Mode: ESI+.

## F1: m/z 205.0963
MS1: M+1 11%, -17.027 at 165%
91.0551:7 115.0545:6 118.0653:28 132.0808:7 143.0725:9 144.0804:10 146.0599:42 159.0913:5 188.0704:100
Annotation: [M+H]+, C11H12N2O2, NC(Cc1c[nH]c2ccccc12)C(=O)O, Tryptophan [level 2] Isomers are not excluded. Elutes at 501 s.
Fragment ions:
  m/z 188.0704 C11H10NO2+ loss of NH3
  m/z 159.0913 C10H11N2+ tryptophan immonium
  m/z 146.0599 C9H8NO+ loss of C2H5NO
  m/z 144.0804 C10H10N+ loss of CH3NO2
  m/z 132.0808 C9H10N+ loss of C2H3NO2
  m/z 118.0653 C8H8N+ loss of C3H5NO2
  m/z 115.0545 C9H7+ loss of C2H6N2O2
  m/z 91.0551 C7H7+ loss of C4H6N2O2

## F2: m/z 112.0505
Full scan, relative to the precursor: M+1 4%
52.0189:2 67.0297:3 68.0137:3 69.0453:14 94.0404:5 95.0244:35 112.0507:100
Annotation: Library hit: Cytosine; C4H5N3O; [M+H]+; [nH]1c(O)nccc1=N. Isomers are not excluded. (Organoheterocyclic compounds / Diazines). Elutes at 525 s.
Fragment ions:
  m/z 112.0507 C4H6N3O+ (precursor)
  m/z 95.0244 C4H3N2O+ loss of NH3
  m/z 94.0404 C4H4N3+ loss of H2O
  m/z 69.0453 C3H5N2+ loss of HNCO
  m/z 68.0137 C3H2NO+ loss of CH4N2
  m/z 67.0297 C3H3N2+ loss of CH3NO

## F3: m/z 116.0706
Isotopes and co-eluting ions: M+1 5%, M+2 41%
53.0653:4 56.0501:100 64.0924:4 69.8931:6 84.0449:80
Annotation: Ion formula C5H10NO2+; adduct and structure open. Possibly formed in the source. (p = 0.98). Elutes at 499 s.
Fragment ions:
  m/z 84.0449 C4H6NO+ loss of CH4O
  m/z 56.0501 C3H6N+ loss of C2H4O2

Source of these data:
Sample origin: Mus musculus
Instrument: Thermo Q Exactive Orbitrap
Sample: dose: 0.6 ug/g body weight; material: retina; health: oxygen-induced retinopathy; strain: C57BL/6J; treatment: L-serine; time: postnatal day 17
Title: Exogenous L-serine supply protects against retinopathy of prematurity in a murine model
Accession: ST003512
